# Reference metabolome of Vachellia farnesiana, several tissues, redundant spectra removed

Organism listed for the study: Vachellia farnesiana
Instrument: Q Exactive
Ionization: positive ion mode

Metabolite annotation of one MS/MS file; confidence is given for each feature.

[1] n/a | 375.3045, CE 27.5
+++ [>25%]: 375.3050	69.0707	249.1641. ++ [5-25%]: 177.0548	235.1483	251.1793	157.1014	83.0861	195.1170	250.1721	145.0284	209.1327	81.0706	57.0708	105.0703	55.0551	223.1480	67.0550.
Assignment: The ion is C28H39+. (p = 1.00).
Peaks:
55.0551 C4H7+
57.0708 C4H9+
67.0550 C5H7+
69.0707 C5H9+
81.0706 C6H9+
83.0861 C6H11+
105.0703 C8H9+
157.1014 C12H13+
195.1170 C15H15+ (C13H24 lost)
209.1327 C16H17+ (C12H22 lost)
223.1480 C17H19+ (C11H20 lost)
235.1483 C18H19+ (C10H20 lost)
249.1641 C19H21+ (C9H18 lost)
250.1721 C19H22+•
251.1793 C19H23+ (C9H16 lost)
375.3050 C28H39+ (precursor)

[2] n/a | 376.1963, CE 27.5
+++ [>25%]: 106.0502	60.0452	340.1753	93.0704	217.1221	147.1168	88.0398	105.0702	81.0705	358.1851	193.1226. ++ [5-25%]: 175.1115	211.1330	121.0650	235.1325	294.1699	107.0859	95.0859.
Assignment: Ion C17H30NO8+, likely [M+H]+ of C17H29NO8; structure open. (p = 0.97).
Peaks:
60.0452 C2H6NO+
81.0705 C6H9+
88.0398 C3H6NO2+
93.0704 C7H9+
95.0859 C7H11+
105.0702 C8H9+
106.0502 C3H8NO3+
107.0859 C8H11+
121.0650 C8H9O+
147.1168 C11H15+
175.1115 C12H15O+
193.1226 C12H17O2+ (C5H13NO6 lost)
211.1330 C12H19O3+ (C5H11NO5 lost)
217.1221 C14H17O2+ (C3H13NO6 lost)
235.1325 C14H19O3+ (C3H11NO5 lost)
294.1699 C16H24NO4+ (CH6O4 lost)
340.1753 C17H26NO6+ (2 H2O lost)

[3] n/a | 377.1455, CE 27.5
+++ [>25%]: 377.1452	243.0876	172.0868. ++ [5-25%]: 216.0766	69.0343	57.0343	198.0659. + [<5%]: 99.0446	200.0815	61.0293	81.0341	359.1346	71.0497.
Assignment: Level 2: Riboflavin | C17H20N4O6 | [M+H]+ | C(O)(CO)C(O)C(O)Cn1c2nc(=O)[nH]c(=O)c-2nc2cc(C)c(C)cc21. (Organoheterocyclic compounds > Pteridines and derivatives).
Peaks:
57.0343 C3H5O+
61.0293 C2H5O2+
69.0343 C4H5O+
71.0497 C4H7O+
81.0341 C5H5O+
99.0446 C5H7O2+
172.0868 C10H10N3+
198.0659 C11H8N3O+ (C6H13NO5 lost)
200.0815 C11H10N3O+ (C6H11NO5 lost)
216.0766 C11H10N3O2+ (C6H11NO4 lost)
243.0876 C12H11N4O2+ from *n1c2nc(=O)[nH]c(=O)c-2nc2cc(C)c(C)cc21
359.1346 C17H19N4O5+ (H2O lost)
377.1452 C17H21N4O6+ (precursor)

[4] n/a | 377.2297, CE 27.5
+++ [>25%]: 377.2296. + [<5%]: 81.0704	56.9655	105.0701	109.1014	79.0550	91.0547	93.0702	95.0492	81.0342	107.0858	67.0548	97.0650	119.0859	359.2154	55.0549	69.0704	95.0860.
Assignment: Ion C20H34NaO5+, likely [M+Na]+ of C20H34O5; structure open. (p = 0.99).
Peaks:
55.0549 C4H7+
67.0548 C5H7+
69.0704 C5H9+
79.0550 C6H7+
81.0342 C5H5O+
81.0704 C6H9+
91.0547 C7H7+
93.0702 C7H9+
95.0492 C6H7O+
95.0860 C7H11+
97.0650 C6H9O+
105.0701 C8H9+
107.0858 C8H11+
109.1014 C8H13+
119.0859 C9H11+
377.2296 C20H34NaO5+ (precursor)

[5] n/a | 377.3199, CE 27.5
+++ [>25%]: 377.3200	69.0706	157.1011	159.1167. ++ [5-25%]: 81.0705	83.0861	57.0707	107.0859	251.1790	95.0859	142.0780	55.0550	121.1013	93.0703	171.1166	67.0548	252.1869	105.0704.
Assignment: The ion is C28H41+. (p = 0.99).
Peaks:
55.0550 C4H7+
57.0707 C4H9+
67.0548 C5H7+
69.0706 C5H9+
81.0705 C6H9+
83.0861 C6H11+
93.0703 C7H9+
95.0859 C7H11+
105.0704 C8H9+
107.0859 C8H11+
121.1013 C9H13+
142.0780 C11H10+•
157.1011 C12H13+
159.1167 C12H15+
171.1166 C13H15+
251.1790 C19H23+ (C9H18 lost)
377.3200 C28H41+ (precursor)
Chance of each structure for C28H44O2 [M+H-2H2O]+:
CC1=C(C=CC2=CCCC3(C)C2CCC3C(C)C=CC(C)C(C)C)CC(O)CC1O, p=0.06
CC(C)C(C)C=CC(C)C1CCC2C3=C(CCC21C)C1(C)CCC(O)CC1(O)C=C3 (in silico), p=0.05
something else, p=0.89

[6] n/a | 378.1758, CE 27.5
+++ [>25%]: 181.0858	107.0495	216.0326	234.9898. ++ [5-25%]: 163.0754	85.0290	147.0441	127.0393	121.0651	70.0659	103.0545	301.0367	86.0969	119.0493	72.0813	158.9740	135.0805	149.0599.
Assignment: Ion C16H28NO9+, likely [M+NH4]+ of C16H24O9; structure open. (p = 0.99).
Peaks:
85.0290 C4H5O2+
103.0545 C8H7+
107.0495 C7H7O+
119.0493 C8H7O+
121.0651 C8H9O+
127.0393 C6H7O3+
135.0805 C9H11O+
147.0441 C9H7O2+
149.0599 C9H9O2+
163.0754 C10H11O2+
181.0858 C10H13O3+ (C6H15NO6 lost)

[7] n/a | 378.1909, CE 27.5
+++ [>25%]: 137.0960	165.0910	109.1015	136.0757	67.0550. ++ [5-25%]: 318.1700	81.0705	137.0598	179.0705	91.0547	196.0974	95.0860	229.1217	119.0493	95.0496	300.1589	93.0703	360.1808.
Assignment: Ion C20H28NO6+, likely [M+H]+ of C20H27NO6; structure open. (p = 0.84).
Peaks:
67.0550 C5H7+
81.0705 C6H9+
91.0547 C7H7+
93.0703 C7H9+
95.0496 C6H7O+
95.0860 C7H11+
109.1015 C8H13+
119.0493 C8H7O+
136.0757 C8H10NO+
137.0598 C8H9O2+
137.0960 C9H13O+
165.0910 C10H13O2+
179.0705 C10H11O3+ (C10H17NO3 lost)
196.0974 C10H14NO3+ (C10H14O3 lost)
229.1217 C15H17O2+ (C5H11NO4 lost)
300.1589 C18H22NO3+ (C2H6O3 lost)
318.1700 C18H24NO4+ (C2H4O2 lost)
360.1808 C20H26NO5+ (H2O lost)

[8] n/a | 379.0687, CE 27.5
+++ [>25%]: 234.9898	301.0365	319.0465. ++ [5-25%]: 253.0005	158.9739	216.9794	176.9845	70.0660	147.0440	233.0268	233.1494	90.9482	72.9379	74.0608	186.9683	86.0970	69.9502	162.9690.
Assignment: Unassigned.

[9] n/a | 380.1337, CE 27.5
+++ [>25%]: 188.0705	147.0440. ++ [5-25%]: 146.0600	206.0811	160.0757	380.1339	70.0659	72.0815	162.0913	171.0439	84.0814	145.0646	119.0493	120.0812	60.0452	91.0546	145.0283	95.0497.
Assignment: Tentative composition C18H22NO8+. (p = 0.83).
Peaks:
60.0452 C2H6NO+
70.0659 C4H8N+
72.0815 C4H10N+
84.0814 C5H10N+
91.0546 C7H7+
95.0497 C6H7O+
119.0493 C8H7O+
120.0812 C8H10N+
145.0283 C9H5O2+
145.0646 C10H9O+
146.0600 C9H8NO+
147.0440 C9H7O2+
160.0757 C10H10NO+
162.0913 C10H12NO+
171.0439 C11H7O2+
188.0705 C11H10NO2+ (C7H12O6 lost)
206.0811 C11H12NO3+ (C7H10O5 lost)
380.1339 C18H22NO8+ (precursor)

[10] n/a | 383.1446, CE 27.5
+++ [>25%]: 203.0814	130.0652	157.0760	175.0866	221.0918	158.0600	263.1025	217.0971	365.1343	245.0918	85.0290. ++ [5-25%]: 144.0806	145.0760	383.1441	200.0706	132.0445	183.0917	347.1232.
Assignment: Ion C17H23N2O8+, likely [M+H]+ of C17H22N2O8; structure open. (p = 0.93).
Peaks:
85.0290 C4H5O2+
130.0652 C9H8N+
132.0445 C8H6NO+
144.0806 C10H10N+
145.0760 C9H9N2+
157.0760 C10H9N2+
158.0600 C10H8NO+
175.0866 C10H11N2O+
183.0917 C12H11N2+
200.0706 C12H10NO2+ (C5H13NO6 lost)
203.0814 C11H11N2O2+ (C6H12O6 lost)
217.0971 C12H13N2O2+ (C5H10O6 lost)
221.0918 C11H13N2O3+ (C6H10O5 lost)
245.0918 C13H13N2O3+ (C4H10O5 lost)
263.1025 C13H15N2O4+ (C4H8O4 lost)
347.1232 C17H19N2O6+ (2 H2O lost)
365.1343 C17H21N2O7+ (H2O lost)
383.1441 C17H23N2O8+ (precursor)

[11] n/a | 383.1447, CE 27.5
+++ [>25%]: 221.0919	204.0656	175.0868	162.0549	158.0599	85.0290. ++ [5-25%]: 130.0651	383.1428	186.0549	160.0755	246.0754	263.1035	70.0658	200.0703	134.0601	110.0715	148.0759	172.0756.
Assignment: Ion C17H23N2O8+, likely [M+H]+ of C17H22N2O8; structure open. (p = 0.96).
Peaks:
70.0658 C4H8N+
85.0290 C4H5O2+
130.0651 C9H8N+
134.0601 C8H8NO+
148.0759 C9H10NO+
158.0599 C10H8NO+
160.0755 C10H10NO+
162.0549 C9H8NO2+
172.0756 C11H10NO+
175.0868 C10H11N2O+
186.0549 C11H8NO2+ (C6H15NO6 lost)
200.0703 C12H10NO2+ (C5H13NO6 lost)
204.0656 C11H10NO3+ (C6H13NO5 lost)
221.0919 C11H13N2O3+ (C6H10O5 lost)
246.0754 C13H12NO4+ (C4H11NO4 lost)
263.1035 C13H15N2O4+ (C4H8O4 lost)
383.1428 C17H23N2O8+ (precursor)

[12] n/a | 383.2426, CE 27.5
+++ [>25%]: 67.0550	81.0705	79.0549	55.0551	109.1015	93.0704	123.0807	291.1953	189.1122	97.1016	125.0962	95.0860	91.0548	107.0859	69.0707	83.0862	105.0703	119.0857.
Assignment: The ion is C21H35O6+. (p = 1.00).
Peaks:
55.0551 C4H7+
67.0550 C5H7+
69.0707 C5H9+
79.0549 C6H7+
81.0705 C6H9+
83.0862 C6H11+
91.0548 C7H7+
93.0704 C7H9+
95.0860 C7H11+
97.1016 C7H13+
105.0703 C8H9+
107.0859 C8H11+
109.1015 C8H13+
119.0857 C9H11+
123.0807 C8H11O+
125.0962 C8H13O+
189.1122 C9H17O4+ (C12H18O2 lost)
291.1953 C18H27O3+ (C3H8O3 lost)

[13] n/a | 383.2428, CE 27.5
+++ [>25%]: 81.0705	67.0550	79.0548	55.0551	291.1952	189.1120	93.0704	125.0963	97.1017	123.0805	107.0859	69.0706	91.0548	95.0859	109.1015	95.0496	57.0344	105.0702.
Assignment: The ion is C21H35O6+. (p = 1.00).
Peaks:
55.0551 C4H7+
57.0344 C3H5O+
67.0550 C5H7+
69.0706 C5H9+
79.0548 C6H7+
81.0705 C6H9+
91.0548 C7H7+
93.0704 C7H9+
95.0496 C6H7O+
95.0859 C7H11+
97.1017 C7H13+
105.0702 C8H9+
107.0859 C8H11+
109.1015 C8H13+
123.0805 C8H11O+
125.0963 C8H13O+
189.1120 C9H17O4+ (C12H18O2 lost)
291.1952 C18H27O3+ (C3H8O3 lost)

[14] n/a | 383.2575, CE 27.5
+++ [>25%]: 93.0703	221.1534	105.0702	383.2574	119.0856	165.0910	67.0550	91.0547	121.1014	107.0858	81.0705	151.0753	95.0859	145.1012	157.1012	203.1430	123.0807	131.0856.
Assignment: Ion C25H35O3+, likely [M+H]+ of C25H34O3; structure open. Class: Prenol lipids. (p = 0.74).
Peaks:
67.0550 C5H7+
81.0705 C6H9+
91.0547 C7H7+
93.0703 C7H9+
95.0859 C7H11+
105.0702 C8H9+
107.0858 C8H11+
119.0856 C9H11+
121.1014 C9H13+
123.0807 C8H11O+
131.0856 C10H11+
145.1012 C11H13+
151.0753 C9H11O2+
157.1012 C12H13+
165.0910 C10H13O2+
203.1430 C14H19O+ (C11H16O2 lost)
221.1534 C14H21O2+ (C11H14O lost)
383.2574 C25H35O3+ (precursor)
Chance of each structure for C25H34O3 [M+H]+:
5,6-epoxy-3-hydroxy-5,6-dihydro-12'-apo-beta-caroten-12'-al, CC(C=O)=CC=CC=C(C)C=CC=C(C)C=CC12OC1(C)CC(O)CC2(C)C, p=0.25
CC(C=O)=CC=CC=C(C)C=CC=C(C)C=C=C1C(C)(C)CC(O)CC1(C)O, p=0.04
CC(C=CC=C(C)C=CC1=C(C)C(=O)C(O)CC1(C)C)=CC=CC=C(C)CO (in silico), p=0.03
something else, p=0.68

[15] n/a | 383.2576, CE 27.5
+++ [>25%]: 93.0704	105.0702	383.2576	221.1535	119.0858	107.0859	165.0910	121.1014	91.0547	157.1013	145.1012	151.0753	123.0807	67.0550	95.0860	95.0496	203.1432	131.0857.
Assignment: Ion C25H35O3+, likely [M+H]+ of C25H34O3; structure open. Class: Prenol lipids. (p = 0.74).
Peaks:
67.0550 C5H7+
91.0547 C7H7+
93.0704 C7H9+
95.0496 C6H7O+
95.0860 C7H11+
105.0702 C8H9+
107.0859 C8H11+
119.0858 C9H11+
121.1014 C9H13+
123.0807 C8H11O+
131.0857 C10H11+
145.1012 C11H13+
151.0753 C9H11O2+
157.1013 C12H13+
165.0910 C10H13O2+
203.1432 C14H19O+ (C11H16O2 lost)
221.1535 C14H21O2+ (C11H14O lost)
383.2576 C25H35O3+ (precursor)
Chance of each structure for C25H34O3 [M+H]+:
5,6-epoxy-3-hydroxy-5,6-dihydro-12'-apo-beta-caroten-12'-al, CC(C=O)=CC=CC=C(C)C=CC=C(C)C=CC12OC1(C)CC(O)CC2(C)C, p=0.25
CC(C=O)=CC=CC=C(C)C=CC=C(C)C=C=C1C(C)(C)CC(O)CC1(C)O, p=0.04
CC(C=CC=C(C)C=CC1=C(C)C(=O)C(O)CC1(C)C)=CC=CC=C(C)CO (in silico), p=0.03
something else, p=0.68

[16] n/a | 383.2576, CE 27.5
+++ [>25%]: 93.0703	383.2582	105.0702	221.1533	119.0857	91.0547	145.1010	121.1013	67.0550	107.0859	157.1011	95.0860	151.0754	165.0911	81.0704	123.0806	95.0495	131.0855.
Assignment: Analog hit: terpestacin | CC1=CCC2(C)C(=O)C(O)=C(C(C)CO)C2CC=C(C)C(O)CCC(C)=CCC1 | [M+H-H2O]+ | delta -2.0157 | -H2. Ion formula C25H35O3+. The formula is firmer than the structure.
Peaks:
81.0704 C6H9+
91.0547 C7H7+
93.0703 C7H9+
95.0860 C7H11+
105.0702 C8H9+
107.0859 C8H11+
119.0857 C9H11+
121.1013 C9H13+
123.0806 C8H11O+
131.0855 C10H11+
145.1010 C11H13+
151.0754 C9H11O2+
157.1011 C12H13+
383.2582 C25H35O3+ (precursor)

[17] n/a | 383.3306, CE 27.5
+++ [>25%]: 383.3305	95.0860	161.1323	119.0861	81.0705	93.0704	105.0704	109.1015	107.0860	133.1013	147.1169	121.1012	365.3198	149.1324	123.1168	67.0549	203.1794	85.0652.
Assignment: The ion is C27H43O+. (p = 1.00).
Peaks:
67.0549 C5H7+
81.0705 C6H9+
85.0652 C5H9O+
93.0704 C7H9+
95.0860 C7H11+
105.0704 C8H9+
107.0860 C8H11+
109.1015 C8H13+
119.0861 C9H11+
121.1012 C9H13+
123.1168 C9H15+
133.1013 C10H13+
147.1169 C11H15+
149.1324 C11H17+
161.1323 C12H17+
203.1794 C15H23+ (C12H20O lost)
365.3198 C27H41+ (H2O lost)
383.3305 C27H43O+ (precursor)

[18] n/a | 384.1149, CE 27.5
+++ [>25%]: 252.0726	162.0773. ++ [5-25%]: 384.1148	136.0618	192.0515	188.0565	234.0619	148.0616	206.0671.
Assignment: [M+H]+ of S-N6-succinyladenosine (C14H17N5O8); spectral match. c1nc2c(NC(CC(=O)O)C(=O)O)ncnc2n1C1OC(CO)C(O)C1O.
Peaks:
136.0618 C5H6N5+ protonated adenine
148.0616 C6H6N5+
162.0773 C7H8N5+
192.0515 C7H6N5O2+ (C7H12O6 lost)
252.0726 C9H10N5O4+ from *n1cnc2c(NC(CC(=O)O)C(=O)O)ncnc21
384.1148 C14H18N5O8+ (precursor)

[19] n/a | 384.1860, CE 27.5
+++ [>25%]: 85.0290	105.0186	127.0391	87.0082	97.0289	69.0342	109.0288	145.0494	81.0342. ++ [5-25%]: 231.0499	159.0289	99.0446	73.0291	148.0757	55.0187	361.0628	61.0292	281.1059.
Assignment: Ion C15H30NO10+, likely [M+NH4]+ of C15H26O10; structure open. (p = 0.97).
Peaks:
55.0187 C3H3O+
61.0292 C2H5O2+
69.0342 C4H5O+
73.0291 C3H5O2+
81.0342 C5H5O+
85.0290 C4H5O2+
87.0082 C3H3O3+
97.0289 C5H5O2+
99.0446 C5H7O2+
105.0186 C3H5O4+
109.0288 C6H5O2+
127.0391 C6H7O3+
145.0494 C6H9O4+
159.0289 C6H7O5+
Chance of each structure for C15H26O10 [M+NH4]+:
CCCCOCCOC1OC(COC(=O)CC(=O)O)C(O)C(O)C1O (in silico), p=0.19
something else, p=0.81

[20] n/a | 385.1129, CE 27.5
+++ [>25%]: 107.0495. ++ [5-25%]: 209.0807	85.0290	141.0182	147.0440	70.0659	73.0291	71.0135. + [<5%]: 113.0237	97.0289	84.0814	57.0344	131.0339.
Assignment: The ion is C17H21O10+. (p = 0.92).
Peaks:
57.0344 C3H5O+
71.0135 C3H3O2+
73.0291 C3H5O2+
85.0290 C4H5O2+
97.0289 C5H5O2+
107.0495 C7H7O+
113.0237 C5H5O3+
131.0339 C5H7O4+
141.0182 C6H5O4+
147.0440 C9H7O2+
209.0807 C11H13O4+ (C6H8O6 lost)

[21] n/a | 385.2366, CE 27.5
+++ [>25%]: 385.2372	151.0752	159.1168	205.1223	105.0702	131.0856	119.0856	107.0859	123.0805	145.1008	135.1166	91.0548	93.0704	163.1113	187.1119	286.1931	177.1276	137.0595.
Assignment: The ion is C24H33O4+. (p = 1.00).
Peaks:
91.0548 C7H7+
93.0704 C7H9+
105.0702 C8H9+
107.0859 C8H11+
119.0856 C9H11+
123.0805 C8H11O+
131.0856 C10H11+
135.1166 C10H15+
137.0595 C8H9O2+
145.1008 C11H13+
151.0752 C9H11O2+
159.1168 C12H15+
163.1113 C11H15O+
177.1276 C12H17O+
187.1119 C13H15O+ (C11H18O3 lost)
205.1223 C13H17O2+ (C11H16O2 lost)
286.1931 C19H26O2+•
385.2372 C24H33O4+ (precursor)

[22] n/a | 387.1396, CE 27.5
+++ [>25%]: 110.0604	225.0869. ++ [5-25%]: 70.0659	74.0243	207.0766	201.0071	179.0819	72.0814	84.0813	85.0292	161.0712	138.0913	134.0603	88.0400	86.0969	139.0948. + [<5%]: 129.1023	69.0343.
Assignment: Ion C16H23N2O9+, likely [M+H]+ of C16H22N2O9; structure open. (p = 0.96).
Peaks:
69.0343 C4H5O+
70.0659 C4H8N+
72.0814 C4H10N+
74.0243 C2H4NO2+
84.0813 C5H10N+
85.0292 C4H5O2+
86.0969 C5H12N+
88.0400 C3H6NO2+
110.0604 C6H8NO+
129.1023 C6H13N2O+
134.0603 C8H8NO+
138.0913 C8H12NO+
161.0712 C9H9N2O+
179.0819 C9H11N2O2+
207.0766 C10H11N2O3+ (C6H12O6 lost)
225.0869 C10H13N2O4+ (C6H10O5 lost)
Chance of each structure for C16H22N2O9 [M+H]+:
3-Hydroxykynurenine glucoside, Nc1c(OC2OC(CO)C(O)C(O)C2O)cccc1C(=O)CC(N)C(=O)O, p=0.15
something else, p=0.85

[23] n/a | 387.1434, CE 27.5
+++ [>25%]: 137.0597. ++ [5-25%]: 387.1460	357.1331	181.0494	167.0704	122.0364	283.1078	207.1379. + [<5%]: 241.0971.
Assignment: The ion is C21H23O7+. (p = 1.00).
Peaks:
137.0597 C8H9O2+
167.0704 C9H11O3+
181.0494 C9H9O4+
207.1379 C13H19O2+ (C8H4O5 lost)
357.1331 C20H21O6+ (CH2O lost)
387.1460 C21H23O7+ (precursor)

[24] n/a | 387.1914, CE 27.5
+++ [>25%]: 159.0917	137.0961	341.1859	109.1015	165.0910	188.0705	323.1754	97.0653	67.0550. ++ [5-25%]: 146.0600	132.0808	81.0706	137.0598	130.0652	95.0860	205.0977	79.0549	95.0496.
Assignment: Ion C21H27N2O5+, likely [M+H]+ of C21H26N2O5; structure open. Class: Carboxylic acids and derivatives. (p = 0.96).
Peaks:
67.0550 C5H7+
79.0549 C6H7+
81.0706 C6H9+
95.0496 C6H7O+
95.0860 C7H11+
97.0653 C6H9O+
109.1015 C8H13+
130.0652 C9H8N+
132.0808 C9H10N+
137.0598 C8H9O2+
137.0961 C9H13O+
146.0600 C9H8NO+
159.0917 C10H11N2+
165.0910 C10H13O2+
188.0705 C11H10NO2+ (C10H17NO3 lost)
205.0977 C11H13N2O2+ (C10H14O3 lost)
323.1754 C20H23N2O2+ (CH2O2 + H2O lost)
341.1859 C20H25N2O3+ (CH2O2 lost)

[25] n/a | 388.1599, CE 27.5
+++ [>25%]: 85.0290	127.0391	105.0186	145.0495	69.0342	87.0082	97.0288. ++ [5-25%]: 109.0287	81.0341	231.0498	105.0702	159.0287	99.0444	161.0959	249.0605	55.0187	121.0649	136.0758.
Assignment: Ion C17H26NO9+, likely [M+NH4]+ of C17H22O9; structure open. (p = 0.98).
Peaks:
55.0187 C3H3O+
69.0342 C4H5O+
81.0341 C5H5O+
85.0290 C4H5O2+
87.0082 C3H3O3+
97.0288 C5H5O2+
99.0444 C5H7O2+
105.0186 C3H5O4+
105.0702 C8H9+
109.0287 C6H5O2+
121.0649 C8H9O+
127.0391 C6H7O3+
145.0495 C6H9O4+
159.0287 C6H7O5+
161.0959 C11H13O+
231.0498 C9H11O7+ (C8H15NO2 lost)
249.0605 C9H13O8+ (C8H13NO lost)
Chance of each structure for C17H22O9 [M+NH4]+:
O=C(O)CC(=O)OCC1OC(OCCc2ccccc2)C(O)C(O)C1O (in silico), p=0.15
something else, p=0.85

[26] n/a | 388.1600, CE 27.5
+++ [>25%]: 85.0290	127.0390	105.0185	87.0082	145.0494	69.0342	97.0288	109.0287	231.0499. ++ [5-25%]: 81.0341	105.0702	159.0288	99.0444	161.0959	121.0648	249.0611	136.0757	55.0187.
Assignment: Ion C17H26NO9+, likely [M+NH4]+ of C17H22O9; structure open. Class: Organooxygen compounds. (p = 0.98).
Peaks:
55.0187 C3H3O+
69.0342 C4H5O+
81.0341 C5H5O+
85.0290 C4H5O2+
87.0082 C3H3O3+
97.0288 C5H5O2+
99.0444 C5H7O2+
105.0185 C3H5O4+
105.0702 C8H9+
109.0287 C6H5O2+
121.0648 C8H9O+
127.0390 C6H7O3+
145.0494 C6H9O4+
159.0288 C6H7O5+
161.0959 C11H13O+
231.0499 C9H11O7+ (C8H15NO2 lost)
249.0611 C9H13O8+ (C8H13NO lost)
Chance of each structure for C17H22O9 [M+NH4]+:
O=C(O)CC(=O)OCC1OC(OCCc2ccccc2)C(O)C(O)C1O (in silico), p=0.15
something else, p=0.85

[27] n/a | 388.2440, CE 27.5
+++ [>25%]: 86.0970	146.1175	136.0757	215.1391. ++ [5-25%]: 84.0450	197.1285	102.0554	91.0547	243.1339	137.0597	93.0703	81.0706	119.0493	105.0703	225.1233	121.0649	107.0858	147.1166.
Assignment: Ion C18H34N3O6+, likely [M+H]+ of C18H33N3O6; structure open. (p = 0.94).
Peaks:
81.0706 C6H9+
84.0450 C4H6NO+
86.0970 C5H12N+
91.0547 C7H7+
93.0703 C7H9+
102.0554 C4H8NO2+
105.0703 C8H9+
107.0858 C8H11+
119.0493 C8H7O+
121.0649 C8H9O+
136.0757 C8H10NO+
137.0597 C8H9O2+
146.1175 C7H16NO2+
147.1166 C11H15+
197.1285 C10H17N2O2+ (C8H17NO4 lost)
215.1391 C10H19N2O3+ (C8H15NO3 lost)
225.1233 C11H17N2O3+ (C7H17NO3 lost)
243.1339 C11H19N2O4+ (C7H15NO2 lost)

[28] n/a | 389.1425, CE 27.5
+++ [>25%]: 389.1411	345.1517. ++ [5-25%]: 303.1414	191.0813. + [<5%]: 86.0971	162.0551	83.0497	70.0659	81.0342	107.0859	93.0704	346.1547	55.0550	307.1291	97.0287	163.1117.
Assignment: No annotation.

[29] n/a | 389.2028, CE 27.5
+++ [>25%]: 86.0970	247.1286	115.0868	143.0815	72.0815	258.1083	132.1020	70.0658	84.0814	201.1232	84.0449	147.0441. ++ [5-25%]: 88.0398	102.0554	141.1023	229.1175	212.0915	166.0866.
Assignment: Ion C16H29N4O7+, likely [M+H]+ of C16H28N4O7; structure open. (p = 0.98).
Peaks:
70.0658 C4H8N+
72.0815 C4H10N+
84.0449 C4H6NO+
84.0814 C5H10N+
86.0970 C5H12N+
88.0398 C3H6NO2+
102.0554 C4H8NO2+
115.0868 C5H11N2O+
132.1020 C6H14NO2+
141.1023 C7H13N2O+
143.0815 C6H11N2O2+
147.0441 C9H7O2+
166.0866 C9H12NO2+
201.1232 C9H17N2O3+ (C7H12N2O4 lost)
212.0915 C10H14NO4+ (C6H15N3O3 lost)
229.1175 C10H17N2O4+ (C6H12N2O3 lost)
247.1286 C10H19N2O5+ (C6H10N2O2 lost)
258.1083 C10H16N3O5+ (C6H13NO2 lost)
Chance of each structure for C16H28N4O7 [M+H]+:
CCC(C)C(NC(=O)C(CC(=O)O)NC(=O)C(C)NC(=O)C(C)N)C(=O)O (in silico), p=0.13
CC(C)CC(NC(=O)C(CC(=O)O)NC(=O)C(C)NC(=O)C(C)N)C(=O)O (in silico), p=0.05
something else, p=0.82
